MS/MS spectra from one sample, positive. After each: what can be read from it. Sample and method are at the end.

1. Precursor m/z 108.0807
strong (>30%): 108.081 [C7H10N+ precursor]
medium (5-30%): 93.058 92.049 [C6H6N+ (loss of CH4)] 80.050 [C5H6N+ (loss of C2H4)] 67.054 [C5H7+ (loss of C2H3N)] 65.039 [C5H5+ (loss of C2H5N)]
weak (<5%): 81.070 [C6H9+ (loss of HCN)] 79.052 65.029 61.928 53.039 [C4H5+ (loss of C3H5N)] 42.033 [C2H4N+ (loss of C5H6)] 41.038 [C3H5+ (loss of C4H5N)]
Annotation?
Composition C7H10N+; not identified further. Confidence 1.00.

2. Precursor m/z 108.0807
strong (>30%): 108.080 [C7H10N+ precursor]
medium (5-30%): 92.049 [C6H6N+ (loss of CH4)] 81.057 67.054 [C5H7+ (loss of C2H3N)] 42.034 [C2H4N+ (loss of C5H6)] 41.039 [C3H5+ (loss of C4H5N)]
weak (<5%): 93.057 [C6H7N+•] 82.065 80.048 67.085 65.039 [C5H5+ (loss of C2H5N)] 54.033 53.039
Identity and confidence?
Level 3: C7H9N | [M+H]+ | 2,6-Dimethylpyridine or isomer | Cc1cccc(C)n1.

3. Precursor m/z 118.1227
strong (>30%): 100.112 [C6H14N+ (loss of H2O)] 74.097 [C4H12N+ (loss of C2H4O)] 72.081 [C4H10N+ (loss of C2H6O)] 45.034 [C2H5O+ (loss of C4H11N)] 44.050 [C2H6N+ (loss of C4H10O)]
medium (5-30%): 118.123 [C6H16NO+ precursor] 59.073 58.065 [C3H8N+ (loss of C3H8O)] 46.065 [C2H8N+ (loss of C4H8O)]
weak (<5%): 88.074 76.932 73.938 46.987 41.039
Annotation?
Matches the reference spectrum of N,N-Diethylethanolamine. Formula C6H15NO, ion [M+H]+, structure CCN(CC)CCO.

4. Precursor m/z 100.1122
strong (>30%): 72.081 [C4H10N+ (loss of C2H4)] 58.029 55.055 [C4H7+ (loss of C2H7N)] 44.050 [C2H6N+ (loss of C4H8)]
medium (5-30%): 100.112 [C6H14N+ precursor] 83.085 [C6H11+ (loss of NH3)] 72.937 71.929 69.033 58.941 56.049 [C3H6N+ (loss of C3H8)] 55.934 45.033 41.039 [C3H5+ (loss of C3H9N)]
weak (<5%): 71.952 42.034
Identity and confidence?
Likely formula C6H13N ([M+H]+, ion C6H14N+). Confidence 0.97.
Possible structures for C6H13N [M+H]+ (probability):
- CC1CCCCN1, p=0.13
- Cyclohexylamine, NC1CCCCC1, p=0.06
- 2,5-dimethylpyrrolidine, CC1CCC(C)N1, p=0.03
- other, p=0.78

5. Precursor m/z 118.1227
strong (>30%): 118.122 [C6H16NO+ precursor] 100.112 [C6H14N+ (loss of H2O)] 72.081 [C4H10N+ (loss of C2H6O)] 58.065 [C3H8N+ (loss of C3H8O)] 45.034 [C2H5O+ (loss of C4H11N)] 44.050 [C2H6N+ (loss of C4H10O)]
medium (5-30%): 74.096 [C4H12N+ (loss of C2H4O)] 59.074 46.065 [C2H8N+ (loss of C4H8O)]
weak (<5%): 90.093 72.928 71.928 70.064 [C4H8N+ (loss of C2H8O)] 67.935 59.931 55.935 53.939 46.987
What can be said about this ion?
Putatively N,N-Diethylethanolamine (C6H15NO, [M+H]+): CCN(CC)CCO.

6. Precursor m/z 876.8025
strong (>30%): 876.798 [C55H106NO6+ precursor] 603.533 [C39H71O4+] 579.534 [C37H71O4+] 577.517 [C37H69O4+] 575.501 [C37H67O4+]
medium (5-30%): 808.575 604.534 580.536 578.520 576.500 [C36H66NO4+] 57.071
weak (<5%): 859.764 605.546 551.499 339.283 263.236 [C18H31O+] 83.086 [C6H11+] 81.070 [C6H9+]
Which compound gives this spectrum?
Level 3: TG 52:2 | C55H102O6 | [M+NH4]+.

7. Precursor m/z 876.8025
strong (>30%): 876.798 [C55H106NO6+ precursor] 603.535 [C39H71O4+] 577.517 [C37H69O4+]
medium (5-30%): 604.539 579.529 578.522 576.505 575.503 [C37H67O4+]
weak (<5%): 859.771 808.579 605.545 263.236 137.130 97.103 57.071 46.065
Identity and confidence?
Lipid: TG 52:2 (C55H102O6, [M+NH4]+).

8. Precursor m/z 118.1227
strong (>30%): 100.112 [C6H14N+ (loss of H2O)] 72.080 [C4H10N+ (loss of C2H6O)] 45.033 [C2H5O+ (loss of C4H11N)] 44.050 [C2H6N+ (loss of C4H10O)]
medium (5-30%): 118.122 [C6H16NO+ precursor] 76.933 74.096 [C4H12N+ (loss of C2H4O)] 67.933 59.073 58.065 [C3H8N+ (loss of C3H8O)] 46.065 [C2H8N+ (loss of C4H8O)]
weak (<5%): 91.052 88.077 71.928 70.064 61.926 45.059 41.038
Best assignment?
N,N-Diethylethanolamine, C6H15NO, [M+H]+, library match (level 2). SMILES CCN(CC)CCO.

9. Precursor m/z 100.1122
strong (>30%): 72.081 [C4H10N+ (loss of C2H4)] 58.029 55.054 [C4H7+ (loss of C2H7N)] 44.050 [C2H6N+ (loss of C4H8)]
medium (5-30%): 100.111 [C6H14N+ precursor] 83.086 72.937 71.939 71.929 70.066 [C4H8N+ (loss of C2H6)] 69.035 55.935 45.035 44.014 41.039 [C3H5+ (loss of C3H9N)]
weak (<5%): 81.937 56.050 42.033
Annotation?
Likely formula C6H13N ([M+H]+, ion C6H14N+). Confidence 0.96.
Possible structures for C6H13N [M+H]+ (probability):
- CC1CCCCN1, p=0.13
- Cyclohexylamine, NC1CCCCC1, p=0.06
- 2,5-dimethylpyrrolidine, CC1CCC(C)N1, p=0.03
- other, p=0.78

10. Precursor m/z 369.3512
strong (>30%): 369.349 [C27H45+ precursor] 215.178 [C16H23+ (loss of C11H22)] 175.148 [C13H19+ (loss of C14H26)] 163.147 161.132 [C12H17+] 149.133 147.117 [C11H15+] 121.101 [C9H13+] 109.101 [C8H13+] 83.085 [C6H11+] 81.070 [C6H9+]
medium (5-30%): 133.101 [C10H13+] 123.117 [C9H15+] 97.101 [C7H13+] 95.086 69.069 [C5H9+] 57.069 [C4H9+] 55.054 [C4H7+]
Annotation?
Composition C27H45+; not identified further. Class: Steroids and steroid derivatives. Confidence 1.00.

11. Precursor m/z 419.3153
strong (>30%): 149.023 [C8H5O3+] 85.101 [C6H13+] 71.086 [C5H11+] 57.070 [C4H9+]
medium (5-30%): 124.118 86.105 46.065 43.054 [C3H7+]
weak (<5%): 368.800 327.291 324.805 221.193 95.084 87.861
What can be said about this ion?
[M+H]+, C26H42O4, CC(CCOC(=O)c1ccccc1C(=O)OCCC(C)CC(C)(C)C)CC(C)(C)C, Bis(3,5,5-trimethylhexyl) phthalate [level 2] Isomers are not excluded.

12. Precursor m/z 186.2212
strong (>30%): 186.221 [C12H28N+ precursor] 130.158 [C8H20N+ (loss of C4H8)] 57.070 [C4H9+ (loss of C8H19N)]
medium (5-30%): 74.096 [C4H12N+ (loss of C8H16)] 44.049 [C2H6N+ (loss of C10H22)] 41.039 [C3H5+ (loss of C9H23N)]
weak (<5%): 144.173 128.141 114.102 95.083 86.096 [C5H12N+ (loss of C7H16)] 75.970 72.080 [C4H10N+ (loss of C8H18)] 69.046 62.037 55.054
Identity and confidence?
Composition C12H28N+; not identified further. Class: Organonitrogen compounds. Confidence 1.00.

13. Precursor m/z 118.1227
strong (>30%): 118.122 [C6H16NO+ precursor] 100.111 [C6H14N+ (loss of H2O)] 72.081 [C4H10N+ (loss of C2H6O)] 45.034 [C2H5O+ (loss of C4H11N)] 44.050 [C2H6N+ (loss of C4H10O)]
medium (5-30%): 90.092 74.096 [C4H12N+ (loss of C2H4O)] 70.065 [C4H8N+ (loss of C2H8O)] 59.073 58.065 [C3H8N+ (loss of C3H8O)]
weak (<5%): 86.097 67.936 61.926 53.940 46.066 [C2H8N+ (loss of C4H8O)]
Identity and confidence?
Neutral formula C6H15NO ([M+H]+); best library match N,N-Diethylethanolamine, SMILES CCN(CC)CCO.

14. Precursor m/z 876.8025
strong (>30%): 876.801 [C55H106NO6+ precursor] 603.534 [C39H71O4+] 577.518 [C37H69O4+]
medium (5-30%): 859.774 [C55H103O6+ (loss of NH3)] 604.536 579.534 [C37H71O4+] 578.521 575.501 [C37H67O4+]
weak (<5%): 605.552 576.505 551.501 339.286 265.253 135.116 69.068 57.070
Identity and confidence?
[M+NH4]+ of TG 52:2, C55H102O6 (rule-based lipid annotation).

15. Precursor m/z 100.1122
strong (>30%): 100.112 [C6H14N+ precursor] 72.937 72.081 [C4H10N+ (loss of C2H4)] 71.930 58.029 55.054 [C4H7+ (loss of C2H7N)] 44.050 [C2H6N+ (loss of C4H8)]
medium (5-30%): 83.085 [C6H11+ (loss of NH3)] 69.033 44.013 43.054 [C3H7+ (loss of C3H7N)] 41.038 [C3H5+ (loss of C3H9N)]
weak (<5%): 71.951 70.065 [C4H8N+ (loss of C2H6)]
Annotation?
Likely formula C6H13N ([M+H]+, ion C6H14N+). Confidence 0.97.
Possible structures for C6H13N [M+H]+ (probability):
- CC1CCCCN1, p=0.13
- Cyclohexylamine, NC1CCCCC1, p=0.06
- 2,5-dimethylpyrrolidine, CC1CCC(C)N1, p=0.03
- other, p=0.78

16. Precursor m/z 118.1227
strong (>30%): 118.122 [C6H16NO+ precursor] 100.112 [C6H14N+ (loss of H2O)] 74.097 [C4H12N+ (loss of C2H4O)] 72.081 [C4H10N+ (loss of C2H6O)] 45.034 [C2H5O+ (loss of C4H11N)] 44.050 [C2H6N+ (loss of C4H10O)]
medium (5-30%): 71.929 59.073 58.065 [C3H8N+ (loss of C3H8O)] 46.065 [C2H8N+ (loss of C4H8O)]
weak (<5%): 72.937 68.939 56.049 [C3H6N+ (loss of C3H10O)]
Identity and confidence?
Putatively N,N-Diethylethanolamine (C6H15NO, [M+H]+): OCCN(CC)CC.

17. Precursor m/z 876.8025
strong (>30%): 876.798 [C55H106NO6+ precursor] 603.532 [C39H71O4+] 579.533 [C37H71O4+] 577.517 [C37H69O4+] 575.501 [C37H67O4+]
medium (5-30%): 604.536 580.535 578.520 576.503 551.503 [C35H67O4+] 263.235 [C18H31O+] 245.224 71.086 [C5H11+]
weak (<5%): 809.578 808.576 226.948 165.163 [C12H21+] 107.084 [C8H11+]
Which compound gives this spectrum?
triacylglycerol; TG 52:2; C55H102O6; [M+NH4]+.

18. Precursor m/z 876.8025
strong (>30%): 876.799 [C55H106NO6+ precursor] 603.533 [C39H71O4+] 579.533 [C37H71O4+] 577.519 [C37H69O4+] 575.502 [C37H67O4+]
medium (5-30%): 604.536 580.538 578.522 576.504
weak (<5%): 809.576 605.546 551.503 341.305 263.235 245.228 123.116 81.069 [C6H9+] 57.069
Which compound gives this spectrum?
triacylglycerol; TG 52:2; C55H102O6; [M+NH4]+.

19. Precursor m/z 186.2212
strong (>30%): 186.221 [C12H28N+ precursor] 130.159 [C8H20N+ (loss of C4H8)] 57.070 [C4H9+ (loss of C8H19N)]
medium (5-30%): 74.097 [C4H12N+ (loss of C8H16)] 41.039 [C3H5+ (loss of C9H23N)]
weak (<5%): 131.165 130.101 128.144 86.094 72.081
What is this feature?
Composition C12H28N+; not identified further. Confidence 1.00.

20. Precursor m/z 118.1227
strong (>30%): 100.112 [C6H14N+ (loss of H2O)] 74.096 [C4H12N+ (loss of C2H4O)] 72.081 [C4H10N+ (loss of C2H6O)] 45.034 [C2H5O+ (loss of C4H11N)] 44.050 [C2H6N+ (loss of C4H10O)]
medium (5-30%): 118.122 [C6H16NO+ precursor] 59.073 58.065 [C3H8N+ (loss of C3H8O)] 46.065 [C2H8N+ (loss of C4H8O)]
weak (<5%): 90.092 72.936 70.065 [C4H8N+ (loss of C2H8O)] 67.936 43.040
Which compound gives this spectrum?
C6H15NO, seen as [M+H]+. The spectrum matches N,N-Diethylethanolamine, CCN(CC)CCO (MSI level 2).

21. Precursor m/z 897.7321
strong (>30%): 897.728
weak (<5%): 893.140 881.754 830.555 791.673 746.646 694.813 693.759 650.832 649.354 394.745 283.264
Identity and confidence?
No confident match or formula.

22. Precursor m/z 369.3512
strong (>30%): 369.349 [C27H45+ precursor] 161.131 [C12H17+] 147.116 [C11H15+] 135.116 [C10H15+] 109.100 81.069 [C6H9+]
medium (5-30%): 215.177 193.193 189.163 [C14H21+ (loss of C13H24)] 175.147 [C13H19+ (loss of C14H26)] 163.149 [C12H19+] 149.130 123.116 [C9H15+] 105.068 97.101 [C7H13+] 95.086 [C7H11+] 71.085 [C5H11+] 57.070 [C4H9+]
Best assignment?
Composition C27H45+; not identified further. Confidence 1.00.

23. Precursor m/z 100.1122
strong (>30%): 72.937 72.080 [C4H10N+ (loss of C2H4)] 71.929 58.029 55.054 [C4H7+ (loss of C2H7N)] 44.050 [C2H6N+ (loss of C4H8)]
medium (5-30%): 100.110 98.058 69.070 [C5H9+ (loss of CH5N)] 69.032 58.066 [C3H8N+ (loss of C3H6)] 56.048 [C3H6N+ (loss of C3H8)] 55.934 41.038 [C3H5+ (loss of C3H9N)]
weak (<5%): 82.066 71.951 71.049 42.034 [C2H4N+ (loss of C4H10)]
Annotation?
Likely formula C6H13N ([M+H]+, ion C6H14N+). Confidence 0.94.
Possible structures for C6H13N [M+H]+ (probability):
- CC1CCCCN1, p=0.23
- 4-Methylpiperidine, CC1CCNCC1, p=0.06
- Hexamethyleneimine, C1CCCNCC1, p=0.05
- Cyclohexylamine, NC1CCCCC1, p=0.05
- other, p=0.61

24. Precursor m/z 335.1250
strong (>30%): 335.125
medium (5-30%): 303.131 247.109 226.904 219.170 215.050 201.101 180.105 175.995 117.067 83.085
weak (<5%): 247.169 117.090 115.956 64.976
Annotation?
No confident match or formula.

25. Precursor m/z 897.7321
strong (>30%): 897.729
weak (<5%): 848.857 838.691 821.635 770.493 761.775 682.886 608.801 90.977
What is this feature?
Not annotated.

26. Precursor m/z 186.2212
strong (>30%): 186.220 [C12H28N+ precursor] 130.159 [C8H20N+ (loss of C4H8)] 57.070 [C4H9+ (loss of C8H19N)]
medium (5-30%): 128.143 [C8H18N+ (loss of C4H10)] 74.097 [C4H12N+ (loss of C8H16)] 41.039
weak (<5%): 86.095 72.081 44.051 43.055
What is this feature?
Composition C12H28N+; not identified further. Confidence 1.00.

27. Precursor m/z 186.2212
strong (>30%): 186.221 [C12H28N+ precursor] 130.158 [C8H20N+ (loss of C4H8)]
medium (5-30%): 74.097 [C4H12N+ (loss of C8H16)] 57.070 [C4H9+ (loss of C8H19N)] 41.038 [C3H5+ (loss of C9H23N)]
weak (<5%): 129.136 128.142 110.975 109.963 86.096 [C5H12N+ (loss of C7H16)] 44.049
What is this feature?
Composition C12H28N+; not identified further. Confidence 1.00.

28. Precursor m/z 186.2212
strong (>30%): 186.221 [C12H28N+ precursor] 130.158 [C8H20N+ (loss of C4H8)] 57.071 [C4H9+ (loss of C8H19N)]
medium (5-30%): 128.143 [C8H18N+ (loss of C4H10)] 74.096 [C4H12N+ (loss of C8H16)] 41.039 [C3H5+ (loss of C9H23N)]
weak (<5%): 144.173 94.028
What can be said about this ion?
Composition C12H28N+; not identified further. Confidence 1.00.

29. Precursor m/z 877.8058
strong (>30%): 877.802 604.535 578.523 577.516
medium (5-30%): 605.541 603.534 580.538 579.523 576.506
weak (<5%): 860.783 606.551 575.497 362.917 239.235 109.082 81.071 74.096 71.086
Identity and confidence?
No annotation.

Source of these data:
Source: Homo sapiens
Mass spectrometer: 6545 Q-TOF LC/MS
Data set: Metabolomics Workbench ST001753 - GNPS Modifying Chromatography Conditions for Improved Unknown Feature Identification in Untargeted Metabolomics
Tags: GNPS
